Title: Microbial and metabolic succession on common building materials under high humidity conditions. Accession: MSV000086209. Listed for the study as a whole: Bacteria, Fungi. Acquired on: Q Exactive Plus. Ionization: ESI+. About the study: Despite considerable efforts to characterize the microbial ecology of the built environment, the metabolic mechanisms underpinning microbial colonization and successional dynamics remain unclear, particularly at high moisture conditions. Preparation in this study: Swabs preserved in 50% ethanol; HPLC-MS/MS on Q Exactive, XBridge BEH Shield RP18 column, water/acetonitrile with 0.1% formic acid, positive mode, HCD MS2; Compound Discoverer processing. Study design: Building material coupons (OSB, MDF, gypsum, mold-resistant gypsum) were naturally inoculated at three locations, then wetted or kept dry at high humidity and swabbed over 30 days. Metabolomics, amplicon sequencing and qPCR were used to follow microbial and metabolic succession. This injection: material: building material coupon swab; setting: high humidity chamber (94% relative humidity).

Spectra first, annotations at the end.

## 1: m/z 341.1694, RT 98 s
strong (>30%): 118.0861 [C5H12NO2+] 341.1686 [precursor]
medium (5-30%): 86.0967 [C5H12N+] 132.1015 [C6H14NO2+] 208.0957 [C11H14NO3+] 295.1640 [C15H23N2O4+ loss of CH2O2]
weak (<5%): 58.0657 60.0813 70.0656 [C4H8N+] 119.0896 120.0806 [C8H10N+] 133.1048 134.0446 136.0754 162.0544 165.0538 166.0853 174.0991 194.0804 [C10H12NO3+] 204.0656 236.0909 254.1015 [C12H16NO5+ loss of C4H9NO]
## 2: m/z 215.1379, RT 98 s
strong (>30%): 72.0813 [C4H10N+ valine immonium] 116.0706 [C5H10NO2+ loss of C5H9NO]
medium (5-30%): 70.0657 [C4H8N+ pyrrolinium (proline/pyrrolidine immonium)] 144.1016 215.1395 [precursor]
weak (<5%): 60.0813 169.0603
## 3: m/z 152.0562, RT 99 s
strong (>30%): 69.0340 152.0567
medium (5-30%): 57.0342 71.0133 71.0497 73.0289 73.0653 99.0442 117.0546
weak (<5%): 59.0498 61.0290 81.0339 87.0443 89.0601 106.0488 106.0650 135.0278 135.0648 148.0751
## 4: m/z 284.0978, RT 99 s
strong (>30%): 152.0562 [C5H6N5O+]
medium (5-30%): 86.0967 132.1016
weak (<5%): 70.0657 153.0608
## 5: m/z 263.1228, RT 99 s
strong (>30%): 70.0656 [C4H8N+] 84.0447 [C4H6NO+] 85.0287 [C4H5O2+] 86.0967 [C5H12N+] 88.0759 [C4H10NO+] 102.0550 [C4H8NO2+] 130.0859 [C6H12NO2+] 134.0807 [C5H12NO3+]
medium (5-30%): 56.0502 [C3H6N+] 60.0813 [C3H10N+] 61.0402 72.0813 [C4H10N+] 84.0811 [C5H10N+] 103.0391 [C4H7O3+] 116.0703 [C5H10NO2+] 118.0861 [C5H12NO2+] 120.0806 [C8H10N+] 130.0495 [C5H8NO3+] 132.1013 [C6H14NO2+] 144.1015 [C7H14NO2+] 145.1050 200.0910 [C9H14NO4+ loss of CH5NO2] 203.0901 246.0963 [C10H16NO6+ loss of NH3]
weak (<5%): 87.0999 88.0395 131.0894 134.0444 [C4H8NO4+]
## 6: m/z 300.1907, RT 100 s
strong (>30%): 70.0656 [C4H8N+] 72.0812 [C4H10N+] 104.1070 [C5H14NO+] 116.0704 [C5H10NO2+] 118.0860 [C5H12NO2+] 184.0631 187.1070 [C8H15N2O3+]
medium (5-30%): 86.0967 [C5H12N+] 120.0807 [C8H10N+] 141.1017 [C7H13N2O+] 148.0592 157.1329 [C8H17N2O+] 183.1487 [C10H19N2O+] 229.1540 [C11H21N2O3+ loss of C3H5NO]
weak (<5%): 84.0447 [C4H6NO+] 84.0810 [C5H10N+] 85.0285 120.0653 130.0496 [C5H8NO3+] 140.0682 144.1015 [C7H14NO2+] 157.0970 [C7H13N2O2+] 166.0854 169.0967 [C8H13N2O2+] 185.0665 185.0917 [C8H13N2O3+]
## 7: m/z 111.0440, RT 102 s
strong (>30%): 55.0549 [C4H7+ loss of C2O2] 83.0495 [C5H7O+ loss of CO] 111.0442 [precursor]
medium (5-30%): 55.0185 [C3H3O+ loss of C3H4O] 56.9654 65.0391 [C5H5+ loss of CH2O2] 67.0548 [C5H7+ loss of CO2] 69.0341 [C4H5O+ loss of C2H2O] 69.0704 79.0183 [C5H3O+ loss of CH4O] 82.0530 83.0604 91.0546 93.0700 94.0527 95.0495
weak (<5%): 53.0392 68.0499 70.0656 83.0858 84.0527 84.0812 88.0232 93.0337 94.0656
## 8: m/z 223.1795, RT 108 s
strong (>30%): 67.0548 [C5H7+] 95.0494 [C6H7O+] 129.1384 [C7H17N2+ loss of C6H6O] 149.0229
medium (5-30%): 130.1419 150.0263 177.0541 223.1799 [precursor]
weak (<5%): 60.0815 65.0392 96.0527 120.0807 134.0271 165.0544 166.1221 188.0916
## 9: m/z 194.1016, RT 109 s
strong (>30%): 113.0596 [C6H9O2+ loss of CH7NO3] 141.0541 [C7H9O3+ loss of 2 H2O + NH3]
medium (5-30%): 69.0340 [C4H5O+] 81.0338 [C5H5O+] 83.0495 [C5H7O+] 89.0599 [C4H9O2+] 109.0284 [C6H5O2+ loss of CH11NO3] 111.0440 [C6H7O2+ loss of CH9NO3] 123.0437 [C7H7O2+ loss of H9NO3] 142.0573 149.0228
weak (<5%): 55.0184 [C3H3O+] 67.0545 85.0287 95.0493 [C6H7O+ loss of CH9NO4] 99.0443 101.0596 134.0806 158.0805 159.0645 176.0916
## 10: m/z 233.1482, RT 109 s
strong (>30%): 74.0604 [C3H8NO+] 85.0287 [C4H5O2+]
medium (5-30%): 60.0814 [C3H10N+] 72.0812 [C4H10N+] 86.0320 86.0967 [C5H12N+] 105.0335 [C7H5O+] 129.0279 132.1015 [C6H14NO2+] 173.0801 [C8H13O4+ loss of C2H8N2] 187.1433 [C9H19N2O2+ loss of CH2O2] 217.1061
weak (<5%): 56.0501 [C3H6N+] 58.0657 70.0656 73.0845 84.0447 [C4H6NO+] 87.1001 101.0710 104.0707 111.0441 114.0549 130.0497 155.0699 188.1020 198.0755 215.1383 216.0862
## 11: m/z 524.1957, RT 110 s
strong (>30%): 69.0340 [C4H5O+] 85.0288 [C4H5O2+] 136.0753 147.0646 [C6H11O4+] 165.0541 [C9H9O3+] 182.0806 [C9H12NO3+]
medium (5-30%): 97.0288 [C5H5O2+] 99.0442 [C5H7O2+] 111.0439 [C6H7O2+] 119.0489 [C8H7O+] 123.0442 [C7H7O2+] 127.0390 [C6H7O3+] 129.0546 [C6H9O3+] 145.0489 [C6H9O4+] 147.0439 [C9H7O2+] 165.0760 [C6H13O5+] 183.0853
weak (<5%): 83.0495 [C5H7O+] 87.0445 109.0283 137.0792 166.0577 365.1039
## 12: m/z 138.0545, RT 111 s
strong (>30%): 96.0446 [C5H6NO+ loss of C2H2O] 138.0556 [precursor]
medium (5-30%): 56.9654 69.0340 [C4H5O+ loss of C3H3NO] 69.0704 79.0546 [C6H7+ loss of CHNO2] 81.0702 83.0495 [C5H7O+ loss of C2HNO] 84.9601 93.0700 95.0858 97.0649 110.0599 [C6H8NO+ loss of CO] 111.0442 [C6H7O2+ loss of HCN] 121.0287 [C7H5O2+ loss of NH3] 121.0648 121.1008
weak (<5%): 55.0548 [C4H7+ loss of C3HNO2] 57.0341 67.0549 [C5H7+ loss of C2HNO2] 68.9975 [C3HO2+ loss of C4H7N] 70.0656 82.0655 [C5H8N+ loss of C2O2] 97.0287 [C5H5O2+ loss of C2H3N] 103.0069 111.0076 111.0810 121.0395
## 13: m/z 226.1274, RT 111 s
strong (>30%): 85.0287 [C4H5O2+]
medium (5-30%): 61.0290 [C2H5O2+] 69.0340 [C4H5O+] 73.0288 [C3H5O2+] 81.0338 [C5H5O+] 91.0392 [C3H7O3+] 96.0446 97.0285 [C5H5O2+] 99.0442 [C5H7O2+] 103.0390 [C4H7O3+] 109.0284 [C6H5O2+] 124.0389 127.0387 [C6H7O3+ loss of C2H13NO3] 145.0489 [C6H9O4+ loss of C2H11NO2]
weak (<5%): 57.0341 71.0132 86.0320 87.0442 [C4H7O2+] 163.0596 [C6H11O5+ loss of C2H9NO]
## 14: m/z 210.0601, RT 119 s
strong (>30%): 85.0287 [C4H5O2+] 129.0179 [C5H5O4+ loss of CH7NO3] 139.0021
medium (5-30%): 59.0497 [C3H7O+] 61.0290 [C2H5O2+] 69.0340 [C4H5O+] 71.0495 [C4H7O+] 73.0289 [C3H5O2+] 81.0338 [C5H5O+] 83.0493 [C5H7O+] 95.0493 97.0286 [C5H5O2+] 99.0444 [C5H7O2+] 109.0284 111.0077 [C5H3O3+ loss of CH9NO4] 111.0441 127.0389 129.0547 147.0282 [C5H7O5+ loss of CH5NO2] 149.0598 157.0126 [C6H5O5+ loss of 2 H2O + NH3] 157.0490 175.0237 [C6H7O6+ loss of H2O + NH3] 175.0600
weak (<5%): 87.0445 [C4H7O2+] 103.0392 [C4H7O3+] 139.0388 146.9742
## 15: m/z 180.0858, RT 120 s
strong (>30%): 69.0340 [C4H5O+] 136.0753
medium (5-30%): 57.0341 [C3H5O+] 61.0290 [C2H5O2+] 81.0339 [C5H5O+ loss of CH9NO4] 83.0495 [C5H7O+ loss of CH7NO4] 85.0288 [C4H5O2+ loss of C2H9NO3] 87.0444 [C4H7O2+ loss of C2H7NO3] 99.0442 [C5H7O2+ loss of CH7NO3] 111.0441 119.0491 123.0439 129.0544 147.0439 147.0647 165.0542
weak (<5%): 71.0497 73.0289 103.0391 105.0336 113.9637 165.0746
## 16: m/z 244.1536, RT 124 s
strong (>30%): 85.0287 [C4H5O2+] 244.1535 [precursor]
medium (5-30%): 60.0814 [C3H10N+] 86.0967 [C5H12N+] 112.0503 113.0346 142.0496 [C6H8NO3+] 185.0802 [C9H13O4+ loss of C3H9N]
weak (<5%): 70.0654 83.0493 [C5H7O+] 84.0446 86.0320 141.0477 144.1015 170.9135
## 17: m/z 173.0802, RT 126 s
strong (>30%): 98.9843 125.0595 [C7H9O2+ loss of CH4O2]
medium (5-30%): 67.0547 [C5H7+] 109.0648 [C7H9O+ loss of CH2O2 + H2O] 111.0441 [C6H7O2+ loss of C2H6O2] 126.0629 127.0387 [C6H7O3+ loss of C2H6O] 128.0703 137.0593 [C8H9O2+ loss of 2 H2O] 155.0698 [C8H11O3+ loss of H2O] 166.0857 173.0799 [precursor]
weak (<5%): 70.0656 81.0703 85.0286 85.0651 95.0491 97.0284 97.0648 [C6H9O+ loss of C2H4O3] 99.0441 109.0281 109.1010 113.0232 114.0547 120.0806 125.0234 141.0544 149.0232
## 18: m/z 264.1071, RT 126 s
strong (>30%): 84.0446 [C4H6NO+] 88.0759 [C4H10NO+] 102.0550 [C4H8NO2+] 120.0805 [C8H10N+] 130.0496 [C5H8NO3+] 134.0807 [C5H12NO3+] 200.0910 [C9H14NO4+ loss of CH2O2 + H2O]
medium (5-30%): 56.0501 [C3H6N+] 69.0338 [C4H5O+] 70.0655 [C4H8N+] 72.0812 [C4H10N+] 85.0286 [C4H5O2+] 86.0966 [C5H12N+] 88.0396 [C3H6NO2+] 99.0442 [C5H7O2+] 116.0705 [C5H10NO2+] 119.0160 122.0714 130.0859 [C6H12NO2+] 135.0844 136.0387 [C7H6NO2+] 139.0573 150.0584 166.0860 [C9H12NO2+ loss of CH6O5] 182.0804 [C9H12NO3+ loss of CH6O4] 211.0600 [C10H11O5+ loss of 2 H2O + NH3] 228.1047 246.0965 [C10H16NO6+ loss of H2O]
## 19: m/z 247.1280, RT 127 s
strong (>30%): 85.0287 [C4H5O2+] 98.9842
medium (5-30%): 60.0814 [C3H10N+] 72.0813 [C4H10N+] 86.0319 86.0967 [C5H12N+] 88.0397 [C3H6NO2+] 97.0287 [C5H5O2+] 116.0704 [C5H10NO2+] 132.1015 [C6H14NO2+] 141.1016 [C7H13N2O+] 166.0858 [C9H12NO2+ loss of CH7NO3] 173.0202 184.0963 [C9H14NO3+ loss of CH5NO2] 187.0953 [C9H15O4+ loss of CH4N2O] 188.0998 200.0864 201.1225 [C9H17N2O3+ loss of CH2O2] 212.0907 [C10H14NO4+ loss of H2O + NH3]
weak (<5%): 70.0655 84.0448 86.0604 100.0758 104.0531 118.0861 [C5H12NO2+] 130.0497
## 20: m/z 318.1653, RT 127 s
strong (>30%): 86.0967 [C5H12N+] 120.0806 [C8H10N+] 141.0654 [C6H9N2O2+] 166.0857 [C9H12NO2+] 201.1226 [C9H17N2O3+]
medium (5-30%): 70.0656 [C4H8N+] 72.0811 [C4H10N+] 84.0448 [C4H6NO+] 84.0810 [C5H10N+] 85.0288 [C4H5O2+] 98.9843 116.0711 [C5H10NO2+] 129.1029 [C6H13N2O+] 130.0494 [C5H8NO3+] 132.1022 [C6H14NO2+] 138.0543 [C7H8NO2+] 143.1174 [C7H15N2O+] 147.0767 [C5H11N2O3+] 159.0764 [C6H11N2O3+] 159.0903 173.1285 [C8H17N2O2+] 175.9859 187.0710 [C7H11N2O4+] 206.0813 [C11H12NO3+] 264.0870
weak (<5%): 67.0551 [C5H7+]
## 21: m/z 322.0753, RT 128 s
strong (>30%): 84.0447 [C4H6NO+] 130.0496 [C5H8NO3+] 194.0443 [C9H8NO4+] 212.0547 [C9H10NO5+] 240.0495 [C10H10NO6+ loss of CH6O4]
medium (5-30%): 85.0288 [C4H5O2+] 102.0550 [C4H8NO2+] 138.0181 [C6H4NO3+] 156.0285 [C6H6NO4+] 166.0493 [C8H8NO3+] 174.0393 [C6H8NO5+] 176.0341 [C9H6NO3+] 213.0581 222.0392 [C10H8NO5+] 258.0604 [C10H12NO7+ loss of CH2O2 + H2O]
weak (<5%): 56.0501 85.0478 86.0965 120.0805 128.0338 129.0178 148.0597 152.0340 180.0282 [C8H6NO4+] 184.0599 [C8H10NO4+] 195.0477 198.0388 276.0708 [C10H14NO8+ loss of CH2O2]
## 22: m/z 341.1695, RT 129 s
strong (>30%): 120.0806 [C8H10N+] 166.0858 [C9H12NO2+] 341.1687 [precursor]
medium (5-30%): 70.0657 [C4H8N+] 84.0447 [C4H6NO+] 118.0860 [C5H12NO2+] 130.0496 [C5H8NO3+] 131.0445 [C4H7N2O3+] 185.0917 [C8H13N2O3+] 295.1640 [C15H23N2O4+ loss of CH2O2]
weak (<5%): 58.0656 60.0812 85.0286 [C4H5O2+] 85.0396 97.0286 113.0346 115.0386 121.0844 143.0333 [C6H7O4+] 148.0596 [C5H10NO4+] 161.0438 162.0547 181.0600 [C8H9N2O3+] 194.0805 [C10H12NO3+] 199.0714 208.0959 [C11H14NO3+] 236.0914 [C12H14NO4+] 254.1013 [C12H16NO5+ loss of C4H9NO]

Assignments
1 (341.1694): Tentative composition C16H25N2O6+. (p = 0.87)
2 (215.1379): Valylproline, C10H18N2O3, [M+H]+, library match (level 2). SMILES CC(C)C(N)C(=O)N1CCCC1C(=O)O
3 (152.0562): Composition C5H6N5O+; not identified further.
4 (284.0978): Ion C10H14N5O5+, likely [M+H]+ of C10H13N5O5; structure open. Class: Purine nucleosides. (p = 0.95).
Structure candidates for C10H13N5O5 [M+H]+, most likely first: 41% Guanosine, Nc1nc2c(ncn2C2OC(CO)C(O)C2O)c(=O)[nH]1; 59% other
5 (263.1228): Ion C10H19N2O6+, likely [M+H]+ of C10H18N2O6; structure open. Class: Carboxylic acids and derivatives.
Structure candidates for C10H18N2O6 [M+H]+, most likely first: 21% COCCC(NC(=O)CCC(N)C(=O)O)C(=O)O (in silico); 79% other
6 (300.1907): Ion C14H26N3O4+, likely [M+H]+ of C14H25N3O4; structure open. (p = 0.99)
7 (111.0440): Composition C6H7O2+; not identified further.
8 (223.1795): Ion C13H23N2O+, likely [M+H]+ of C13H22N2O; structure open.
Structure candidates for C13H22N2O [M+H]+, most likely first: 28% Nigragillin, CC=CC=CC(=O)N1CC(C)N(C)CC1C; 10% 1-(2,4,6-trimethylpiperazin-1-yl)hexa-2,4-dien-1-one, CC=CC=CC(=O)N1C(C)CN(C)CC1C; 62% other
9 (194.1016): Ion C7H16NO5+, likely [M+NH4]+ of C7H12O5; structure open. (p = 0.99)
10 (233.1482): Ion C10H21N2O4+, likely [M+H]+ of C10H20N2O4; structure open.
11 (524.1957): Level 4: C21H34NO14+.
12 (138.0545): Composition C7H8NO2+; not identified further. May be an in-source fragment. (p = 0.95)
13 (226.1274): Composition C8H20NO6+; not identified further. Class: Organooxygen compounds.
14 (210.0601): Ion C6H12NO7+, likely [M+NH4]+ of C6H8O7; structure open. (p = 0.97).
Structure candidates for C6H8O7 [M+NH4]+, most likely first: 49% Citric acid, O=C(O)CC(O)(CC(=O)O)C(=O)O; 5% 2-(dioxiran-3-ylmethyl)-2-hydroxybutanedioic acid, O=C(O)CC(O)(CC1OO1)C(=O)O; 3% 4,5-dehydro-glucuronic acid, O=C(O)C1=C(O)C(O)C(O)C(O)O1; 3% Glucaro-1,4-lactone, O=C1OC(C(O)C(=O)O)C(O)C1O; 40% other
15 (180.0858): Composition C6H14NO5+; not identified further.
16 (244.1536): Lipid: CAR 5:1 (C12H21NO4, [M+H]+). Double-bond position and branching are not determined.
17 (173.0802): Composition C8H13O4+; not identified further. (p = 0.99)
18 (264.1071): Ion C10H18NO7+, likely [M+H]+ of C10H17NO7; structure open.
19 (247.1280): Ion C10H19N2O5+, likely [M+H]+ of C10H18N2O5; structure open. Class: Carboxylic acids and derivatives.
20 (318.1653): Ion C13H24N3O6+, likely [M+H]+ of C13H23N3O6; structure open.
21 (322.0753): Ion C11H16NO10+, likely [M+H]+ of C11H15NO10; structure open. Class: Carboxylic acids and derivatives.
Structure candidates for C11H15NO10 [M+H]+, most likely first: 30% O=C(O)CCC(NC(=O)CC(O)(CC(=O)O)C(=O)O)C(=O)O; 23% O=C(O)CCC(NC(=O)C(O)(CC(=O)O)CC(=O)O)C(=O)O; 5% NC(CCC(=O)O)C(=O)OC(CC(=O)O)(CC(=O)O)C(=O)O; 42% other
22 (341.1695): Ion C16H25N2O6+, likely [M+H]+ of C16H24N2O6; structure open. Class: Carboxylic acids and derivatives. (p = 0.74).
Structure candidates for C16H24N2O6 [M+H]+, most likely first: 10% Miridesap, O=C(O)C1CCCN1C(=O)CCCCC(=O)N1CCCC1C(=O)O; 90% other
